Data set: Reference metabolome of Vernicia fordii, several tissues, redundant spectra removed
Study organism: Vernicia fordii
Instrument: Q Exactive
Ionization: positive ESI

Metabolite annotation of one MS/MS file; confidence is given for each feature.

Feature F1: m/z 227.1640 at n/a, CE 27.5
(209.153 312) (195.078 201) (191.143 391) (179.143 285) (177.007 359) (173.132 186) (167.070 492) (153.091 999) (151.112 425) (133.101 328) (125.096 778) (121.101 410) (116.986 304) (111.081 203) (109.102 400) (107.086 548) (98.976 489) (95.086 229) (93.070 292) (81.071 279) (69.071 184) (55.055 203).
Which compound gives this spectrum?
C13H23O3+; most likely C13H22O3 as [M+H]+. No structure assigned. Estimated probability 0.97.
Peaks: 55.055: C4H7+ | 69.071: C5H9+ | 81.071: C6H9+ | 93.070: C7H9+ | 95.086: C7H11+ | 107.086: C8H11+ | 109.102: C8H13+ | 111.081: C7H11O+ | 121.101: C9H13+ | 125.096: C8H13O+ | 133.101: C10H13+ | 151.112: C10H15O+ | 153.091: C9H13O2+ | 173.132: C13H17+ | 179.143: C12H19O+ | 191.143: C13H19O+ | 209.153: C13H21O2+

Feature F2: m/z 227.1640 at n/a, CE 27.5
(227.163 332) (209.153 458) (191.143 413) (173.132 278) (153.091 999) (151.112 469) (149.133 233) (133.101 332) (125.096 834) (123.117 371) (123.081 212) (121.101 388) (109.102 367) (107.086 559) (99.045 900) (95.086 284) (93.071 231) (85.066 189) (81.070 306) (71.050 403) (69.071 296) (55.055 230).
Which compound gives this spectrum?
C13H23O3+; most likely C13H22O3 as [M+H]+. No structure assigned. Estimated probability 0.94.
Peaks: 55.055: C4H7+ | 69.071: C5H9+ | 71.050: C4H7O+ | 81.070: C6H9+ | 85.066: C5H9O+ | 93.071: C7H9+ | 95.086: C7H11+ | 99.045: C5H7O2+ | 107.086: C8H11+ | 109.102: C8H13+ | 121.101: C9H13+ | 123.081: C8H11O+ | 123.117: C9H15+ | 125.096: C8H13O+ | 133.101: C10H13+ | 149.133: C11H17+ | 151.112: C10H15O+ | 153.091: C9H13O2+ | 173.132: C13H17+ | 191.143: C13H19O+ | 209.153: C13H21O2+ | 227.163: C13H23O3+ (precursor)

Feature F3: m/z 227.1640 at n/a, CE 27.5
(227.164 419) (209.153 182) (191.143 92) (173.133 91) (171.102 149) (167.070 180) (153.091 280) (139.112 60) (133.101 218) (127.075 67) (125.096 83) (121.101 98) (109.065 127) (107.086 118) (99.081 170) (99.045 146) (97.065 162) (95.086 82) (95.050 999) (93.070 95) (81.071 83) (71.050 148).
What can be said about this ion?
C13H23O3+; most likely C13H22O3 as [M+H]+. No structure assigned. Estimated probability 0.93.
Peaks: 71.050: C4H7O+ | 81.071: C6H9+ | 93.070: C7H9+ | 95.050: C6H7O+ | 95.086: C7H11+ | 97.065: C6H9O+ | 99.045: C5H7O2+ | 99.081: C6H11O+ | 107.086: C8H11+ | 109.065: C7H9O+ | 121.101: C9H13+ | 125.096: C8H13O+ | 127.075: C7H11O2+ | 133.101: C10H13+ | 139.112: C9H15O+ | 153.091: C9H13O2+ | 171.102: C9H15O3+ | 173.133: C13H17+ | 191.143: C13H19O+ | 209.153: C13H21O2+ | 227.164: C13H23O3+ (precursor)

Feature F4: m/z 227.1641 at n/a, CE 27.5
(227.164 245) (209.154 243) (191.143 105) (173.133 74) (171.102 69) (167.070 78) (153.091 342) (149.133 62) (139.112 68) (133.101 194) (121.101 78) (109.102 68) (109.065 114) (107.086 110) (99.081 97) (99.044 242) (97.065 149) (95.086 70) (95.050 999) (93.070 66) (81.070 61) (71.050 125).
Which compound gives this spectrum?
C13H23O3+; most likely C13H22O3 as [M+H]+. No structure assigned. Estimated probability 0.93.
Peaks: 71.050: C4H7O+ | 81.070: C6H9+ | 93.070: C7H9+ | 95.050: C6H7O+ | 95.086: C7H11+ | 97.065: C6H9O+ | 99.044: C5H7O2+ | 99.081: C6H11O+ | 107.086: C8H11+ | 109.065: C7H9O+ | 109.102: C8H13+ | 121.101: C9H13+ | 133.101: C10H13+ | 139.112: C9H15O+ | 149.133: C11H17+ | 153.091: C9H13O2+ | 171.102: C9H15O3+ | 173.133: C13H17+ | 191.143: C13H19O+ | 209.154: C13H21O2+ | 227.164: C13H23O3+ (precursor)

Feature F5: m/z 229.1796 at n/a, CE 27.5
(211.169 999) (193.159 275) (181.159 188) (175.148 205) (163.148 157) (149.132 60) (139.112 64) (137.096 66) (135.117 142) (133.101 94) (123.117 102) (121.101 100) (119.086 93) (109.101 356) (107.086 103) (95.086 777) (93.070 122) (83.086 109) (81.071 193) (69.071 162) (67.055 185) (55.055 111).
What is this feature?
C13H25O3+; most likely C13H24O3 as [M+H]+. No structure assigned. Estimated probability 0.81.
Peaks: 55.055: C4H7+ | 67.055: C5H7+ | 69.071: C5H9+ | 81.071: C6H9+ | 83.086: C6H11+ | 93.070: C7H9+ | 95.086: C7H11+ | 107.086: C8H11+ | 109.101: C8H13+ | 119.086: C9H11+ | 121.101: C9H13+ | 123.117: C9H15+ | 133.101: C10H13+ | 135.117: C10H15+ | 139.112: C9H15O+ | 149.132: C11H17+ | 163.148: C12H19+ | 175.148: C13H19+ | 181.159: C12H21O+ | 193.159: C13H21O+ | 211.169: C13H23O2+

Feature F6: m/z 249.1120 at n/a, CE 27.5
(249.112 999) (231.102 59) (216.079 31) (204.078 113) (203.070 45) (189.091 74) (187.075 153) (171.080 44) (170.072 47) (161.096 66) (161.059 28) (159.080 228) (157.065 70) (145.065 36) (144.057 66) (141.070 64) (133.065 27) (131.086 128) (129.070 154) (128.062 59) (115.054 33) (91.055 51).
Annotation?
The ion is C14H17O4+. Estimated probability 1.00.
Peaks: 91.055: C7H7+ | 115.054: C9H7+ | 128.062: C10H8+• | 129.070: C10H9+ | 131.086: C10H11+ | 133.065: C9H9O+ | 141.070: C11H9+ | 144.057: C10H8O+• | 145.065: C10H9O+ | 157.065: C11H9O+ | 159.080: C11H11O+ | 161.059: C10H9O2+ | 161.096: C11H13O+ | 170.072: C12H10O+• | 171.080: C12H11O+ | 187.075: C12H11O2+ | 189.091: C12H13O2+ | 203.070: C12H11O3+ | 204.078: C12H12O3+• | 216.079: C13H12O3+• | 231.102: C14H15O3+ | 249.112: C14H17O4+ (precursor)

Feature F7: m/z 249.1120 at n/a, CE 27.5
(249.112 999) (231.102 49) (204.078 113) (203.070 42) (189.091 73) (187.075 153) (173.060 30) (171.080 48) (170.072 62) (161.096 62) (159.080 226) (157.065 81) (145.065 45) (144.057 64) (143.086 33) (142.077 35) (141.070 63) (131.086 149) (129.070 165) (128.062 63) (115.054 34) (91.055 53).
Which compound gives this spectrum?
The ion is C14H17O4+. Estimated probability 1.00.
Peaks: 91.055: C7H7+ | 115.054: C9H7+ | 128.062: C10H8+• | 129.070: C10H9+ | 131.086: C10H11+ | 141.070: C11H9+ | 142.077: C11H10+• | 143.086: C11H11+ | 144.057: C10H8O+• | 145.065: C10H9O+ | 157.065: C11H9O+ | 159.080: C11H11O+ | 161.096: C11H13O+ | 170.072: C12H10O+• | 171.080: C12H11O+ | 173.060: C11H9O2+ | 187.075: C12H11O2+ | 189.091: C12H13O2+ | 203.070: C12H11O3+ | 204.078: C12H12O3+• | 231.102: C14H15O3+ | 249.112: C14H17O4+ (precursor)

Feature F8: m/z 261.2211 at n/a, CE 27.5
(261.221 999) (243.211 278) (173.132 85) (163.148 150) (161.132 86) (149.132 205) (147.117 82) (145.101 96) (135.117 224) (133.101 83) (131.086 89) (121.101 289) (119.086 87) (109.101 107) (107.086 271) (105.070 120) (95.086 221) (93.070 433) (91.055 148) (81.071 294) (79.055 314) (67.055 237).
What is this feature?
The ion is C18H29O+. Estimated probability 1.00.
Peaks: 67.055: C5H7+ | 79.055: C6H7+ | 81.071: C6H9+ | 91.055: C7H7+ | 93.070: C7H9+ | 95.086: C7H11+ | 105.070: C8H9+ | 107.086: C8H11+ | 109.101: C8H13+ | 119.086: C9H11+ | 121.101: C9H13+ | 131.086: C10H11+ | 133.101: C10H13+ | 135.117: C10H15+ | 145.101: C11H13+ | 147.117: C11H15+ | 149.132: C11H17+ | 161.132: C12H17+ | 163.148: C12H19+ | 173.132: C13H17+ | 243.211: C18H27+ | 261.221: C18H29O+ (precursor)
